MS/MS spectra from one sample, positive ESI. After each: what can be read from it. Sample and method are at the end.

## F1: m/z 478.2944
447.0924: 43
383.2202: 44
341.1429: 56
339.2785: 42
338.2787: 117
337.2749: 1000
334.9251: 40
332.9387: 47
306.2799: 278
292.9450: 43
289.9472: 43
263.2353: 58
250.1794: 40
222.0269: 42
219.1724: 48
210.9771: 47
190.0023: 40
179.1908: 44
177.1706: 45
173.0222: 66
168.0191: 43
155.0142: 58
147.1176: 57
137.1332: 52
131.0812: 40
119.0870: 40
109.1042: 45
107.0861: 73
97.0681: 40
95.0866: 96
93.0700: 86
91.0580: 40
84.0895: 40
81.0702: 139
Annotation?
[M+H]+ of LPE 18:2, C23H44NO7P (rule-based lipid annotation). Elutes at 484 s.
Fragment ions: 81.0702 = C6H9+ | 93.0700 = C7H9+ | 95.0866 = C7H11+ | 107.0861 = C8H11+ | 119.0870 = C9H11+ | 137.1332 = C10H17+ | 147.1176 = C11H15+ | 173.0222 = C3H10O6P+ | 250.1794 = C15H24NO2+ | 306.2799 = C20H36NO+ | 337.2749 = C21H37O3+ | 383.2202 = C17H36O7P+ (loss of C6H9N)

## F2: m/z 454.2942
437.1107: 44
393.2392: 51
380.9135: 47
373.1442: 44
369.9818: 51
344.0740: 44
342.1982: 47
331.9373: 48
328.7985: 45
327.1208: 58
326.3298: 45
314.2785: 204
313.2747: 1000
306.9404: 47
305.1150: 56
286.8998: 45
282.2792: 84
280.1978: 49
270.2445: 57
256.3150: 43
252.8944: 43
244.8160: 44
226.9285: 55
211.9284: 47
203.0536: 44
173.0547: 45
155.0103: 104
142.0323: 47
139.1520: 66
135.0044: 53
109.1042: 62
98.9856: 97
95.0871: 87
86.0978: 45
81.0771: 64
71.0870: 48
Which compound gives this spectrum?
Level 3: LPE 16:0 | C21H44NO7P | [M+H]+. Elutes at 503 s.
Fragment ions: 71.0870 = C5H11+ | 95.0871 = C7H11+ | 98.9856 = H4O4P+ | 155.0103 = C3H8O5P+ | 270.2445 = C16H32NO2+ | 282.2792 = C18H36NO+ | 313.2747 = C19H37O3+ | 393.2392 = C19H38O6P+ (loss of C2H7NO)

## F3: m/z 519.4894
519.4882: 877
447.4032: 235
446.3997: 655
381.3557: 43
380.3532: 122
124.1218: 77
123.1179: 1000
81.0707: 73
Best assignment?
C33H63N2O2+; most likely C33H62N2O2 as [M+H]+. No structure assigned. Elutes at 592 s.
Fragment ions: 81.0707 = C6H9+ | 123.1179 = C9H15+ | 380.3532 = C24H46NO2+ | 446.3997 = C29H52NO2+ (loss of C4H11N) | 519.4882 = precursor
Structure candidates for C33H62N2O2 [M+H]+, most likely first: CCCCCCCCCCCCCCCCCCCCC1CC(=O)N(C2CC(C)(C)NC(C)(C)C2)C1=O (in silico) 0.19 | not listed 0.81

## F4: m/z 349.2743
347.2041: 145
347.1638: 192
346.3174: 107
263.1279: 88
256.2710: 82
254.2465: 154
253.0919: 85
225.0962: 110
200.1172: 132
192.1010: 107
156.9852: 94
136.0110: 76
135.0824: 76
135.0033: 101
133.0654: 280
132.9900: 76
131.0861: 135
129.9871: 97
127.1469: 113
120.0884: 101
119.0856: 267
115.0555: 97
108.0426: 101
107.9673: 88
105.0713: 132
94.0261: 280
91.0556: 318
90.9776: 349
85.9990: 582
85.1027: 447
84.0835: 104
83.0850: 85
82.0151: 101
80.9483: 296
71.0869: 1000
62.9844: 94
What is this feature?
Composition C22H37O3+; not identified further. Elutes at 684 s.
Fragment ions: 71.0869 = C5H11+ | 83.0850 = C6H11+ | 85.1027 = C6H13+ | 91.0556 = C7H7+ | 105.0713 = C8H9+ | 115.0555 = C9H7+ | 119.0856 = C9H11+ | 131.0861 = C10H11+ | 133.0654 = C9H9O+

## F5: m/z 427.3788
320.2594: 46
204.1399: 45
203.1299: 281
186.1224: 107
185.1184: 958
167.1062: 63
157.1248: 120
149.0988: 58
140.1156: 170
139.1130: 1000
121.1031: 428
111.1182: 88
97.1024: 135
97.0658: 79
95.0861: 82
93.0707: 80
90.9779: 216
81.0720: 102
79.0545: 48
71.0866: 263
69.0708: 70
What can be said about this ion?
C26H51O4+; most likely C26H50O4 as [M+H]+. No structure assigned. Class: Fatty Acyls. Elutes at 773 s.
Fragment ions: 69.0708 = C5H9+ | 71.0866 = C5H11+ | 79.0545 = C6H7+ | 93.0707 = C7H9+ | 95.0861 = C7H11+ | 97.0658 = C6H9O+ | 97.1024 = C7H13+ | 111.1182 = C8H15+ | 139.1130 = C9H15O+ | 167.1062 = C10H15O2+ | 185.1184 = C10H17O3+ | 203.1299 = C10H19O4+
Structure candidates for C26H50O4 [M+H]+, most likely first: bis (2ethylhexyl) sebacate, CCCCC(CC)COC(=O)CCCCCCCCC(=O)OCC(CC)CCCC 0.08 | bis(2,2,4-trimethylpentyl) decanedioate, CC(C)CC(C)(C)COC(=O)CCCCCCCCC(=O)OCC(C)(C)CC(C)C 0.04 | Dioctyl sebacate, CCCCCCCCOC(=O)CCCCCCCCC(=O)OCCCCCCCC 0.04 | not listed 0.84

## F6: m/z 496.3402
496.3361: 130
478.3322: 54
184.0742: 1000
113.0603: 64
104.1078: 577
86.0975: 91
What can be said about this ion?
lysophosphatidylcholine; LPC 16:0; C24H50NO7P; [M+H]+. The spectrum gives chain length, not branching or attachment site. Elutes at 508 s.
Fragment ions: 86.0975 = C5H12N+ | 104.1078 = C5H14NO+ | 113.0603 = C6H9O2+ | 184.0742 = C5H15NO4P+ | 478.3322 = C24H49NO6P+ (loss of H2O) | 496.3361 = precursor

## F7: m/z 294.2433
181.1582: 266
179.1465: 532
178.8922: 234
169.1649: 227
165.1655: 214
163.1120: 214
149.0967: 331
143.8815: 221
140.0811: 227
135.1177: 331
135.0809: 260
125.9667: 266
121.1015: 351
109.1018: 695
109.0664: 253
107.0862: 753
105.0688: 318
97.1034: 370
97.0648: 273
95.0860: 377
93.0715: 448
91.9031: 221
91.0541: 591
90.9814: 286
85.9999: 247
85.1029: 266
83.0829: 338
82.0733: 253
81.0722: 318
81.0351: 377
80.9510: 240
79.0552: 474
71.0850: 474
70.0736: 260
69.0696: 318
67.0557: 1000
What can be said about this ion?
Composition C18H32NO2+; not identified further. Elutes at 563 s.
Fragment ions: 67.0557 = C5H7+ | 69.0696 = C5H9+ | 71.0850 = C5H11+ | 79.0552 = C6H7+ | 91.0541 = C7H7+ | 93.0715 = C7H9+ | 95.0860 = C7H11+ | 97.0648 = C6H9O+ | 107.0862 = C8H11+ | 109.0664 = C7H9O+ | 109.1018 = C8H13+ | 121.1015 = C9H13+ | 135.0809 = C9H11O+ | 135.1177 = C10H15+ | 149.0967 = C10H13O+ | 163.1120 = C11H15O+ | 165.1655 = C12H21+ | 181.1582 = C12H21O+

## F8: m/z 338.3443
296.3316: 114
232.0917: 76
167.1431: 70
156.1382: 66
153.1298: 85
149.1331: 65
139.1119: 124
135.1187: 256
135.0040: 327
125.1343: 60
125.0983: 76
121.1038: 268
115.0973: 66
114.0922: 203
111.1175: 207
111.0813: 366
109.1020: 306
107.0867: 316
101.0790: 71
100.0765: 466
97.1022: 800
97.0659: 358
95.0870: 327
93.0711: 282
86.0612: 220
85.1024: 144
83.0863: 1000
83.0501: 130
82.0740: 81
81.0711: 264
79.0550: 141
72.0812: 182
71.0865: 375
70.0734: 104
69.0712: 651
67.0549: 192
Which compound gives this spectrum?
Composition C22H44NO+; not identified further. Elutes at 712 s.
Fragment ions: 67.0549 = C5H7+ | 69.0712 = C5H9+ | 71.0865 = C5H11+ | 72.0812 = C4H10N+ | 79.0550 = C6H7+ | 81.0711 = C6H9+ | 83.0501 = C5H7O+ | 83.0863 = C6H11+ | 85.1024 = C6H13+ | 86.0612 = C4H8NO+ | 93.0711 = C7H9+ | 95.0870 = C7H11+ | 97.0659 = C6H9O+ | 97.1022 = C7H13+ | 100.0765 = C5H10NO+ | 107.0867 = C8H11+ | 109.1020 = C8H13+ | 111.0813 = C7H11O+ | 111.1175 = C8H15+ | 114.0922 = C6H12NO+ | 139.1119 = C9H15O+ | 149.1331 = C11H17+ | 156.1382 = C9H18NO+ | 167.1431 = C11H19O+ | 296.3316 = C20H42N+ (loss of C2H2O)

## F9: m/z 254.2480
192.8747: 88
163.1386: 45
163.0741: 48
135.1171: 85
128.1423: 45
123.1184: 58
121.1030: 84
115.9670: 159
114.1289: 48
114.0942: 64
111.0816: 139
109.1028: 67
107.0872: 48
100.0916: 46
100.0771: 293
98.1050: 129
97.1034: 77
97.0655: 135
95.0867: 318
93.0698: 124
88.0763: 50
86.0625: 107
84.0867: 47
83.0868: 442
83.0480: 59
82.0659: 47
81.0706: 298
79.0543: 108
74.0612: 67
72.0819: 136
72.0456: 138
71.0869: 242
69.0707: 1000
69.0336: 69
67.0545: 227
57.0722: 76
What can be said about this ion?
Composition C16H32NO+; not identified further. Elutes at 575 s.
Fragment ions: 67.0545 = C5H7+ | 69.0336 = C4H5O+ | 69.0707 = C5H9+ | 71.0869 = C5H11+ | 72.0456 = C3H6NO+ | 72.0819 = C4H10N+ | 74.0612 = C3H8NO+ | 79.0543 = C6H7+ | 81.0706 = C6H9+ | 82.0659 = C5H8N+ | 83.0868 = C6H11+ | 88.0763 = C4H10NO+ | 93.0698 = C7H9+ | 95.0867 = C7H11+ | 97.0655 = C6H9O+ | 100.0771 = C5H10NO+ | 109.1028 = C8H13+ | 111.0816 = C7H11O+ | 114.1289 = C7H16N+ | 123.1184 = C9H15+ | 135.1171 = C10H15+

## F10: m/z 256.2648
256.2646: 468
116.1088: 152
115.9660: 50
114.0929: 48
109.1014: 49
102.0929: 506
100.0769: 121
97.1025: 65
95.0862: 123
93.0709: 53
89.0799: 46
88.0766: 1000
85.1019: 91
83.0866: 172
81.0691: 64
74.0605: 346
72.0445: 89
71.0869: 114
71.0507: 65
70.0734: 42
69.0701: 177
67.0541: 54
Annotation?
Tentative: Palmitamide (C16H33NO, [M+H]+), C(CCC)CCCCCCCCCCCC(N)=O, or a close isomer. Chain isomers are possible. Class: Fatty Acyls. Elutes at 616 s.
Fragment ions: 69.0701 = C5H9+ | 71.0869 = C5H11+ | 74.0605 = C3H8NO+ | 81.0691 = C6H9+ | 83.0866 = C6H11+ | 85.1019 = C6H13+ | 88.0766 = C4H10NO+ | 95.0862 = C7H11+ | 97.1025 = C7H13+ | 100.0769 = C5H10NO+ | 102.0929 = C5H12NO+ | 109.1014 = C8H13+ | 256.2646 = precursor

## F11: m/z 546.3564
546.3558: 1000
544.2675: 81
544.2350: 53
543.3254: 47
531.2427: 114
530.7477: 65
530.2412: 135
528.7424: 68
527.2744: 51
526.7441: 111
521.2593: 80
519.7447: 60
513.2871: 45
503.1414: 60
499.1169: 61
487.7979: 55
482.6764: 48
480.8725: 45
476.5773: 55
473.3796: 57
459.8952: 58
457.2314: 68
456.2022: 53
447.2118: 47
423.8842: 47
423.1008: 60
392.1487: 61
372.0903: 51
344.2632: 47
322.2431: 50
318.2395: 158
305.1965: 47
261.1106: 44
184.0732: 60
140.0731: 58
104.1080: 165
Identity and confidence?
Fragments are those of a lysophosphatidylcholine. Mass fits LPC 20:3, C28H52NO7P, as [M+H]+. Elutes at 505 s.
Fragment ions: 104.1080 = C5H14NO+ | 184.0732 = C5H15NO4P+ | 261.1106 = C8H22O7P+ | 546.3558 = precursor

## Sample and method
Sample origin: Fusarium domesticum
Mass spectrometer: impact
Strain: 554A
Medium: cheese curd agar
Treatment: monoculture (no partner)
Project: Fungi IKproject pooledbiologicalreplicates MS2
Tags: fungi
